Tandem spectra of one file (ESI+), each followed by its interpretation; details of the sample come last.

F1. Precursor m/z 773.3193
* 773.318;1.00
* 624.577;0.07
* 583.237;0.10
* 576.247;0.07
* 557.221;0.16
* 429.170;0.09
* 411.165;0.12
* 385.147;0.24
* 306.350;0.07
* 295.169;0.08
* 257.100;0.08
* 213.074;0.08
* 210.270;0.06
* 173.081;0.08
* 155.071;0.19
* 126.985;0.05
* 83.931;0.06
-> Unknown. Retention 8.5 min.

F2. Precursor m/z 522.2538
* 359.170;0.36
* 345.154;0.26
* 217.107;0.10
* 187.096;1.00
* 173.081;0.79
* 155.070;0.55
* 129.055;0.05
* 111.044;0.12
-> C23H40NO12+; most likely C23H36O12 as [M+NH4]+. No structure assigned. Class: Carboxylic acids and derivatives. Confidence 0.94. Retention 8.5 min.
Peaks:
111.044 C6H7O2+
129.055 C6H9O3+
155.070 C8H11O3+
173.081 C8H13O4+
187.096 C9H15O4+
217.107 C10H17O5+
345.154 C16H25O8+
359.170 C17H27O8+

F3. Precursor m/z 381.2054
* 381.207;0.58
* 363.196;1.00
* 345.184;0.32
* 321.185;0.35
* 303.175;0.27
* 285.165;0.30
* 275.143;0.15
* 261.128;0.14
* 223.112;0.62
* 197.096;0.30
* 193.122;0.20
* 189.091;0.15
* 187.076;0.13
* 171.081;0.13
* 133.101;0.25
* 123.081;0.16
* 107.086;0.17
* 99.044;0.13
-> The ion is C24H29O4+. Confidence 0.98. Retention 8.4 min.
Peaks:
99.044 C5H7O2+
107.086 C8H11+
123.081 C8H11O+
133.101 C10H13+
171.081 C12H11O+
187.076 C12H11O2+
189.091 C12H13O2+
193.122 C12H17O2+
197.096 C14H13O+
223.112 C16H15O+
261.128 C19H17O+
275.143 C20H19O+
285.165 C22H21+ (C2H8O4 lost)
303.175 C22H23O+ (C2H6O3 lost)
321.185 C22H25O2+ (C2H4O2 lost)
363.196 C24H27O3+ (H2O lost)
381.207 C24H29O4+ (precursor)

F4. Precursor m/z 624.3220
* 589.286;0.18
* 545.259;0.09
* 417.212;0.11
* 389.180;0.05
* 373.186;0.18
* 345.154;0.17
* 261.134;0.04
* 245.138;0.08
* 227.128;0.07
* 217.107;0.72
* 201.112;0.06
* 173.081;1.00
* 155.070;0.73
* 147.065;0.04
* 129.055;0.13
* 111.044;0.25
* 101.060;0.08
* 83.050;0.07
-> C28H50NO14+; most likely C28H46O14 as [M+NH4]+. No structure assigned. Class: Carboxylic acids and derivatives. Confidence 0.91. Retention 8.1 min.
Peaks:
83.050 C5H7O+
101.060 C5H9O2+
111.044 C6H7O2+
129.055 C6H9O3+
147.065 C6H11O4+
155.070 C8H11O3+
173.081 C8H13O4+
201.112 C10H17O4+
217.107 C10H17O5+
227.128 C12H19O4+
245.138 C12H21O5+
261.134 C12H21O6+
345.154 C16H25O8+
373.186 C18H29O8+
417.212 C20H33O9+
545.259 C26H41O12+ (C2H9NO2 lost)
589.286 C28H45O13+ (H2O + NH3 lost)

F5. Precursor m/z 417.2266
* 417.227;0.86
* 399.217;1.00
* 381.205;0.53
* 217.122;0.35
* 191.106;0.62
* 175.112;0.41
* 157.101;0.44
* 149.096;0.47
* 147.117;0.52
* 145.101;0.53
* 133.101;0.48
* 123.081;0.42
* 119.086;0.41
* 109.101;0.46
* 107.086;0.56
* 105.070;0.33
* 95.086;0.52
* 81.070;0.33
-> The ion is C24H33O6+. Confidence 1.00. Retention 8.2 min.
Peaks:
81.070 C6H9+
95.086 C7H11+
105.070 C8H9+
107.086 C8H11+
109.101 C8H13+
119.086 C9H11+
123.081 C8H11O+
133.101 C10H13+
145.101 C11H13+
147.117 C11H15+
149.096 C10H13O+
157.101 C12H13+
175.112 C12H15O+
191.106 C12H15O2+
217.122 C14H17O2+
399.217 C24H31O5+ (H2O lost)
417.227 C24H33O6+ (precursor)

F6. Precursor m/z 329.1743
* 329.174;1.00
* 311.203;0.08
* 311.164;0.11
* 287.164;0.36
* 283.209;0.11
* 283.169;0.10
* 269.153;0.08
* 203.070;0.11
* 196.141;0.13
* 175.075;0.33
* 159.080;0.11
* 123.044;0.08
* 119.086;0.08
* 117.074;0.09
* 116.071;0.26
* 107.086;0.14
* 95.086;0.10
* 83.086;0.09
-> The ion is C20H25O4+. Confidence 1.00. Retention 8.7 min.
Candidates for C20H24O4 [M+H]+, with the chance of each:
Crocetin, CC(C=CC=C(C)C(=O)O)=CC=CC=C(C)C=CC=C(C)C(=O)O (39%)
CC(=CC=O)C=C1C=C(C=CC23OC2(C)CCCC3(C)C)C(=O)O1 (5%)
none of these (56%)
Peaks:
83.086 C6H11+
95.086 C7H11+
107.086 C8H11+
119.086 C9H11+
123.044 C7H7O2+
159.080 C11H11O+
175.075 C11H11O2+
203.070 C12H11O3+
269.153 C18H21O2+ (C2H4O2 lost)
283.169 C19H23O2+ (CH2O2 lost)
287.164 C18H23O3+ (C2H2O lost)
311.164 C20H23O3+ (H2O lost)
329.174 C20H25O4+ (precursor)

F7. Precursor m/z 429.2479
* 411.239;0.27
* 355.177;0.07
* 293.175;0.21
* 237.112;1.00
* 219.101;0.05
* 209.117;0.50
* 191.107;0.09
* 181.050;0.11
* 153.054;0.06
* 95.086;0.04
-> The ion is C22H37O8+. Confidence 0.98. Retention 8.2 min.
Peaks:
95.086 C7H11+
153.054 C8H9O3+
181.050 C9H9O4+
191.107 C12H15O2+
209.117 C12H17O3+
237.112 C13H17O4+
293.175 C17H25O4+
355.177 C18H27O7+ (C4H10O lost)
411.239 C22H35O7+ (H2O lost)

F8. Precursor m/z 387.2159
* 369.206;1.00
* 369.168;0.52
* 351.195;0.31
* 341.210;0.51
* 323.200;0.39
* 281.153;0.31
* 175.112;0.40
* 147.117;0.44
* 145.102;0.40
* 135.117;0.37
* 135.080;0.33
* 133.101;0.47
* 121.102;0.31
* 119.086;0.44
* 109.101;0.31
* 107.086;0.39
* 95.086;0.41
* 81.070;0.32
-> The ion is C23H31O5+. Confidence 1.00. Retention 8.7 min.
Peaks:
81.070 C6H9+
95.086 C7H11+
107.086 C8H11+
109.101 C8H13+
119.086 C9H11+
121.102 C9H13+
133.101 C10H13+
135.117 C10H15+
145.102 C11H13+
147.117 C11H15+
175.112 C12H15O+
323.200 C22H27O2+ (CH2O2 + H2O lost)
351.195 C23H27O3+ (2 H2O lost)
369.206 C23H29O4+ (H2O lost)

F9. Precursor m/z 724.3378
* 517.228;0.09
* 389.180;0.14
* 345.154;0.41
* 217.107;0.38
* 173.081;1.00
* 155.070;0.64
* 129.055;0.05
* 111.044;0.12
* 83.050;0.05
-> C32H54NO17+; most likely C32H50O17 as [M+NH4]+. No structure assigned. Confidence 0.77. Retention 8.5 min.
Peaks:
83.050 C5H7O+
111.044 C6H7O2+
129.055 C6H9O3+
155.070 C8H11O3+
173.081 C8H13O4+
217.107 C10H17O5+
345.154 C16H25O8+
389.180 C18H29O9+
517.228 C24H37O12+

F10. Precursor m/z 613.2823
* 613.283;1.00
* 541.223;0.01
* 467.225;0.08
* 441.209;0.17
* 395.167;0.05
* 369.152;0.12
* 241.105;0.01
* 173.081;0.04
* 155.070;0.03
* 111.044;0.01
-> C28H46NaO13+; most likely C28H46O13 as [M+Na]+. No structure assigned. Confidence 0.90. Retention 8.6 min.
Peaks:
111.044 C6H7O2+
155.070 C8H11O3+
173.081 C8H13O4+
241.105 C10H18NaO5+
369.152 C16H26NaO8+
395.167 C18H28NaO8+
441.209 C20H34NaO9+
467.225 C22H36NaO9+
613.283 C28H46NaO13+ (precursor)

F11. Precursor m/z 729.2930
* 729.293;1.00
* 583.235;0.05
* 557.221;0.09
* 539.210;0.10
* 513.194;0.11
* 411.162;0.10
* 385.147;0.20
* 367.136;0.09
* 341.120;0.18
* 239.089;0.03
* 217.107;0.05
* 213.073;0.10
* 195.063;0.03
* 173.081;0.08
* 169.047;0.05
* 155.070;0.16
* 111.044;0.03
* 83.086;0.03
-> C32H50NaO17+; most likely C32H50O17 as [M+Na]+. No structure assigned. Confidence 0.93. Retention 8.5 min.
Peaks:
83.086 C6H11+
111.044 C6H7O2+
155.070 C8H11O3+
169.047 C6H10NaO4+
173.081 C8H13O4+
195.063 C8H12NaO4+
213.073 C8H14NaO5+
217.107 C10H17O5+
239.089 C10H16NaO5+
341.120 C14H22NaO8+
367.136 C16H24NaO8+
385.147 C16H26NaO9+
411.162 C18H28NaO9+
513.194 C22H34NaO12+
539.210 C24H36NaO12+
557.221 C24H38NaO13+
729.293 C32H50NaO17+ (precursor)

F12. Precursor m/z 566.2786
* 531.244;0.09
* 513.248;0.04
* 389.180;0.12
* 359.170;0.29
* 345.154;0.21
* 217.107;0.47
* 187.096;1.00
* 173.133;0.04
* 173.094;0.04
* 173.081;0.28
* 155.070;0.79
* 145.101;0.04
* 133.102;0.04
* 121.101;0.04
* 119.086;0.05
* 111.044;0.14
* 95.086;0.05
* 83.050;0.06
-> C25H44NO13+; most likely C25H40O13 as [M+NH4]+. No structure assigned. Confidence 0.97. Retention 8.5 min.
Peaks:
83.050 C5H7O+
95.086 C7H11+
111.044 C6H7O2+
119.086 C9H11+
121.101 C9H13+
133.102 C10H13+
145.101 C11H13+
155.070 C8H11O3+
173.081 C8H13O4+
173.133 C13H17+
187.096 C9H15O4+
217.107 C10H17O5+
345.154 C16H25O8+
531.244 C25H39O12+ (H2O + NH3 lost)

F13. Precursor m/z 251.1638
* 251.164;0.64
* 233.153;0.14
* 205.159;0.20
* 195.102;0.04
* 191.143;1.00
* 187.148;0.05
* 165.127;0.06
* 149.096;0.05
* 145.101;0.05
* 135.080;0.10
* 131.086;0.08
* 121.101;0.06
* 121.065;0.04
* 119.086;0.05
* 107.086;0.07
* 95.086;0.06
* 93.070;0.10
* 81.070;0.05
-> The ion is C15H23O3+. Confidence 1.00. Retention 8.6 min.
Peaks:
81.070 C6H9+
93.070 C7H9+
95.086 C7H11+
107.086 C8H11+
119.086 C9H11+
121.065 C8H9O+
121.101 C9H13+
131.086 C10H11+
145.101 C11H13+
149.096 C10H13O+
165.127 C11H17O+ (C4H6O2 lost)
187.148 C14H19+ (CH2O2 + H2O lost)
191.143 C13H19O+ (C2H4O2 lost)
195.102 C11H15O3+ (C4H8 lost)
205.159 C14H21O+ (CH2O2 lost)
233.153 C15H21O2+ (H2O lost)
251.164 C15H23O3+ (precursor)

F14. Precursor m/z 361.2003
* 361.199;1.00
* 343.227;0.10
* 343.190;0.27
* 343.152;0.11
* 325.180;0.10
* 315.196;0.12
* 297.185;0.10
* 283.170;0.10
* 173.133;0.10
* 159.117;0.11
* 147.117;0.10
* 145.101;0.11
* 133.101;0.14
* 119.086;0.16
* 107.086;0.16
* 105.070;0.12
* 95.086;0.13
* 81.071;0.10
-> No annotation. Retention 8.2 min.

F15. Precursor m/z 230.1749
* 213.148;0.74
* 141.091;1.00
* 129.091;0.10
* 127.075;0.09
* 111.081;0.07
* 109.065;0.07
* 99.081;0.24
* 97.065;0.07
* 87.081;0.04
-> C12H24NO3+; most likely C12H20O3 as [M+NH4]+. No structure assigned. Confidence 0.94. Retention 8.5 min.
Peaks:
87.081 C5H11O+
97.065 C6H9O+
99.081 C6H11O+
109.065 C7H9O+
111.081 C7H11O+
127.075 C7H11O2+
129.091 C7H13O2+
141.091 C8H13O2+ (C4H11NO lost)
213.148 C12H21O3+ (NH3 lost)

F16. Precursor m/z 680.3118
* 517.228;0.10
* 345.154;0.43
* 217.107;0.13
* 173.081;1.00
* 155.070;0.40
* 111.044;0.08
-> C30H50NO16+; most likely C30H46O16 as [M+NH4]+. No structure assigned. Confidence 0.91. Retention 8.4 min.
Candidates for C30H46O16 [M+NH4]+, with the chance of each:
O=C(O)CCCCC(=O)OCCOC(=O)CCCCC(=O)OCCOC(=O)CCCCC(=O)OCCOC(=O)CCCCC(=O)O (in silico) (19%)
none of these (81%)
Peaks:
111.044 C6H7O2+
155.070 C8H11O3+
173.081 C8H13O4+
217.107 C10H17O5+
345.154 C16H25O8+
517.228 C24H37O12+

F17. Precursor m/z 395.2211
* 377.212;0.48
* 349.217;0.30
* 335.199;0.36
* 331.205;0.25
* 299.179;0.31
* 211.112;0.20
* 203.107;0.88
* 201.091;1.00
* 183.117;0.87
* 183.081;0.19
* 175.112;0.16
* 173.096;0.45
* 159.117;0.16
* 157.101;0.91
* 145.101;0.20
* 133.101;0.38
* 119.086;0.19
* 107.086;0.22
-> The ion is C25H31O4+. Confidence 0.99. Retention 8.5 min.
Peaks:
107.086 C8H11+
119.086 C9H11+
133.101 C10H13+
145.101 C11H13+
157.101 C12H13+
159.117 C12H15+
173.096 C12H13O+
175.112 C12H15O+
183.081 C13H11O+
183.117 C14H15+
201.091 C13H13O2+
203.107 C13H15O2+
211.112 C15H15O+
299.179 C23H23+ (C2H8O4 lost)
349.217 C24H29O2+ (CH2O2 lost)
377.212 C25H29O3+ (H2O lost)

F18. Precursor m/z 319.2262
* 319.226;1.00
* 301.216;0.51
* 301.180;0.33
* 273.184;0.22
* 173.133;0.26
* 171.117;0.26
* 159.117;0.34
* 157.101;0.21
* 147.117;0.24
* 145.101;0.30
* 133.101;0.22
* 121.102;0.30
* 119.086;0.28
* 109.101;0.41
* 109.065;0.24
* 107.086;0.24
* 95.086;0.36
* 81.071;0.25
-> The ion is C20H31O3+. Confidence 0.99. Retention 8.3 min.
Peaks:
81.071 C6H9+
95.086 C7H11+
107.086 C8H11+
109.065 C7H9O+
109.101 C8H13+
119.086 C9H11+
121.102 C9H13+
133.101 C10H13+
145.101 C11H13+
147.117 C11H15+
157.101 C12H13+
159.117 C12H15+
171.117 C13H15+
173.133 C13H17+
301.216 C20H29O2+ (H2O lost)
319.226 C20H31O3+ (precursor)

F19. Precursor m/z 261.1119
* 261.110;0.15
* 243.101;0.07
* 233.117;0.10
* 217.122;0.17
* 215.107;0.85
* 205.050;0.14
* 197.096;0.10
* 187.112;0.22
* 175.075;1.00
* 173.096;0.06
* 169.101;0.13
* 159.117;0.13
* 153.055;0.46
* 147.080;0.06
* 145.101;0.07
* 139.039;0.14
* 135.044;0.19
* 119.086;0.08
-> The ion is C15H17O4+. Confidence 1.00. Retention 8.1 min.
Peaks:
119.086 C9H11+
135.044 C8H7O2+
139.039 C7H7O3+
145.101 C11H13+
147.080 C10H11O+
153.055 C8H9O3+
159.117 C12H15+
169.101 C13H13+ (C2H4O4 lost)
173.096 C12H13O+ (C3H4O3 lost)
175.075 C11H11O2+ (C4H6O2 lost)
187.112 C13H15O+ (C2H2O3 lost)
197.096 C14H13O+ (CH2O2 + H2O lost)
205.050 C11H9O4+ (C4H8 lost)
215.107 C14H15O2+ (CH2O2 lost)
217.122 C14H17O2+ (CO2 lost)
233.117 C14H17O3+ (CO lost)
243.101 C15H15O3+ (H2O lost)
261.110 C15H17O4+ (precursor)

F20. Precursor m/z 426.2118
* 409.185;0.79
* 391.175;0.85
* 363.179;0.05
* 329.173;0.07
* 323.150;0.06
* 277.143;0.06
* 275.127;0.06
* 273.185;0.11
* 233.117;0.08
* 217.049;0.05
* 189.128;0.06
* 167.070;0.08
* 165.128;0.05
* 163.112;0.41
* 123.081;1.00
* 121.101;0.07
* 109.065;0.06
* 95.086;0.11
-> C21H32NO8+; most likely C21H28O8 as [M+NH4]+. No structure assigned. Confidence 0.99. Retention 8.5 min.
Peaks:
95.086 C7H11+
109.065 C7H9O+
121.101 C9H13+
123.081 C8H11O+
163.112 C11H15O+
165.128 C11H17O+
167.070 C9H11O3+
189.128 C13H17O+
217.049 C12H9O4+
233.117 C14H17O3+
273.185 C18H25O2+
277.143 C16H21O4+
323.150 C17H23O6+
409.185 C21H29O8+ (NH3 lost)

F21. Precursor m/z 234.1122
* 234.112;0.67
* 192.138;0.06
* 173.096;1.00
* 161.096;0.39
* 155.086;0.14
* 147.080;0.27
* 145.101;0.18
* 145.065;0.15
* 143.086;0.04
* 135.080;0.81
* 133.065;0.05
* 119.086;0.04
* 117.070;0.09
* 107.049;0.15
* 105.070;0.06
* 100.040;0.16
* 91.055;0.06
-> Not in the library, but it fragments like Metaxalone (Cc1cc(C)cc(OCC2CNC(=O)O2)c1) offset by +12.0000 = +C. (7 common, 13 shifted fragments) That gives C13H15NO3 ([M+H]+). The scaffold is a hypothesis. Retention 8.1 min.
Peaks:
91.055 C7H7+
100.040 C4H6NO2+
105.070 C8H9+
107.049 C7H7O+
117.070 C9H9+
119.086 C9H11+
143.086 C11H11+ (C2H5NO3 lost)
145.065 C10H9O+ (C3H7NO2 lost)
145.101 C11H13+ (C2H3NO3 lost)
147.080 C10H11O+ (C3H5NO2 lost)
155.086 C12H11+ (CH5NO3 lost)
161.096 C11H13O+ (C2H3NO2 lost)
173.096 C12H13O+ (CH3NO2 lost)
234.112 C13H16NO3+ (precursor)

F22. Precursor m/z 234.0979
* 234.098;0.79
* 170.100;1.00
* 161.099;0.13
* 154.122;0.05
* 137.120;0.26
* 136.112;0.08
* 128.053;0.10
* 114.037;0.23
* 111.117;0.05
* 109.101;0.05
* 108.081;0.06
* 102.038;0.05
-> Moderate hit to 1-isothiocyanato-8-methanesulfinyloctane, CS(=O)CCCCCCCCN=C=S; C10H19NOS2 as [M+H]+. The formula is firmer than the structure. Retention 8.3 min.
Peaks:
114.037 C5H8NS+
128.053 C6H10NS+
136.112 C9H14N+ (CH6OS2 lost)
161.099 C8H17OS+ (C2H3NS lost)
170.100 C9H16NS+ (CH4OS lost)
234.098 C10H20NOS2+ (precursor)

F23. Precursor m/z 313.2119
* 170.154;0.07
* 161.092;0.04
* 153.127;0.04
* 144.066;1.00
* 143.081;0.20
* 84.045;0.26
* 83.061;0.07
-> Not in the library, but it fragments like FA 10:1 amide of glutamine offset by +14.0157 = +CH2. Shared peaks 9, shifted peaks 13. Ion C16H29N2O4+, neutral C16H28N2O4. Suggests one more CH2 (methylated form or homolog). The link is tentative. Retention 8.2 min.
Peaks:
83.061 C4H7N2+
84.045 C4H6NO+
143.081 C6H11N2O2+
144.066 C6H10NO3+
153.127 C10H17O+
161.092 C6H13N2O3+
170.154 C10H20NO+

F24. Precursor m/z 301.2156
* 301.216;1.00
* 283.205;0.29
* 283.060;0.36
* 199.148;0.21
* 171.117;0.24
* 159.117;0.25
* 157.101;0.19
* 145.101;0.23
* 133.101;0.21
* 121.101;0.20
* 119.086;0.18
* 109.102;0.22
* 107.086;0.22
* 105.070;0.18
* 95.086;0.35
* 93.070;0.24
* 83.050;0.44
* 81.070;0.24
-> The ion is C20H29O2+. Confidence 1.00. Retention 8.7 min.
Peaks:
81.070 C6H9+
83.050 C5H7O+
93.070 C7H9+
95.086 C7H11+
105.070 C8H9+
107.086 C8H11+
109.102 C8H13+
119.086 C9H11+
121.101 C9H13+
133.101 C10H13+
145.101 C11H13+
157.101 C12H13+
159.117 C12H15+
171.117 C13H15+
199.148 C15H19+
301.216 C20H29O2+ (precursor)

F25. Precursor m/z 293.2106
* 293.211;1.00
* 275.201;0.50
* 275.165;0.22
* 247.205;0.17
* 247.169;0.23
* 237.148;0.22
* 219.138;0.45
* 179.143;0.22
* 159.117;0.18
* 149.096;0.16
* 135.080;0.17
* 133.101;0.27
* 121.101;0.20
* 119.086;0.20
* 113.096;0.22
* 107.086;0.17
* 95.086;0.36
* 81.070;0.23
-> The ion is C18H29O3+. Confidence 1.00. Retention 8.6 min.
Peaks:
81.070 C6H9+
95.086 C7H11+
107.086 C8H11+
113.096 C7H13O+
119.086 C9H11+
121.101 C9H13+
133.101 C10H13+
149.096 C10H13O+
159.117 C12H15+
179.143 C12H19O+
219.138 C14H19O2+ (C4H10O lost)
237.148 C14H21O3+ (C4H8 lost)
247.169 C16H23O2+ (C2H6O lost)
275.201 C18H27O2+ (H2O lost)
293.211 C18H29O3+ (precursor)

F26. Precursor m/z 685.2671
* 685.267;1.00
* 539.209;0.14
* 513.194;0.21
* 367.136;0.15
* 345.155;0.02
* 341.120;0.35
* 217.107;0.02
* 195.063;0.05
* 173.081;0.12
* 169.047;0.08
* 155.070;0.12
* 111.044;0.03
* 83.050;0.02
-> C30H46NaO16+; most likely C30H46O16 as [M+Na]+. No structure assigned. Class: Carboxylic acids and derivatives. Confidence 0.97. Retention 8.4 min.
Candidates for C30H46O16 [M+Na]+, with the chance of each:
O=C(O)CCCCC(=O)OCCOC(=O)CCCCC(=O)OCCOC(=O)CCCCC(=O)OCCOC(=O)CCCCC(=O)O (in silico) (18%)
none of these (82%)
Peaks:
83.050 C5H7O+
111.044 C6H7O2+
155.070 C8H11O3+
169.047 C6H10NaO4+
173.081 C8H13O4+
195.063 C8H12NaO4+
217.107 C10H17O5+
341.120 C14H22NaO8+
345.155 C16H25O8+
367.136 C16H24NaO8+
513.194 C22H34NaO12+
685.267 C30H46NaO16+ (precursor)

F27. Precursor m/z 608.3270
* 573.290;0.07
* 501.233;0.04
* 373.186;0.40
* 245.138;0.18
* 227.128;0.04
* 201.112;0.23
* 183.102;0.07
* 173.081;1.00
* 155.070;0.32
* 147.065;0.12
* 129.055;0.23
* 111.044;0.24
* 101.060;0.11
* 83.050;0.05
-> C28H50NO13+; most likely C28H46O13 as [M+NH4]+. No structure assigned. Confidence 0.98. Retention 8.6 min.
Candidates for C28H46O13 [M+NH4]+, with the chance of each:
O=C(O)CCCCC(=O)OCCCCOC(=O)CCCCC(=O)OCCCCOC(=O)CCCCC(=O)OCCO (in silico) (19%)
none of these (81%)
Peaks:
83.050 C5H7O+
101.060 C5H9O2+
111.044 C6H7O2+
129.055 C6H9O3+
147.065 C6H11O4+
155.070 C8H11O3+
173.081 C8H13O4+
183.102 C10H15O3+
201.112 C10H17O4+
227.128 C12H19O4+
245.138 C12H21O5+
373.186 C18H29O8+

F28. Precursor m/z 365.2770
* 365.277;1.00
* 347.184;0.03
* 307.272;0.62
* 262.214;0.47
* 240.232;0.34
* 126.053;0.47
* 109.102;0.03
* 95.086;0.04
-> Lauramidopropyl betaine, CCCCCCCCCCCC(=O)NCCC[N+](C)(C)CC(=O)[O-] or a close isomer (C19H38N2O3, [M+Na]+). Class: Carboxylic acids and derivatives. Confidence 0.91. Retention 8.6 min.
Candidates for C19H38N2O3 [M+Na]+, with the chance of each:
Lauramidopropyl betaine, CCCCCCCCCCCC(=O)NCCC[N+](C)(C)CC(=O)[O-] (91%)
none of these (9%)
Peaks:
95.086 C7H11+
109.102 C8H13+
126.053 C4H9NNaO2+
240.232 C15H30NO+
262.214 C15H29NNaO+
307.272 C17H36N2NaO+ (C2H2O2 lost)
365.277 C19H38N2NaO3+ (precursor)

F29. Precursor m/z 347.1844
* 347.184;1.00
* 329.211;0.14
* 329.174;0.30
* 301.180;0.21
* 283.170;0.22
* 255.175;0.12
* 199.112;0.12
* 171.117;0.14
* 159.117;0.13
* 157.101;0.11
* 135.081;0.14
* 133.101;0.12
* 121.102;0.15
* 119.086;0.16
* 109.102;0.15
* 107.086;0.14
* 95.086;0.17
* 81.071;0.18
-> Unassigned. Retention 8.5 min.

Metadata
Source given for the study: environmental samples
Mass spectrometer: Q Exactive
Preparation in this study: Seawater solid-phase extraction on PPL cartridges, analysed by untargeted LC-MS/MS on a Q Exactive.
Material: coastal sea water DOM
Extract: PPL solid-phase extraction
Project: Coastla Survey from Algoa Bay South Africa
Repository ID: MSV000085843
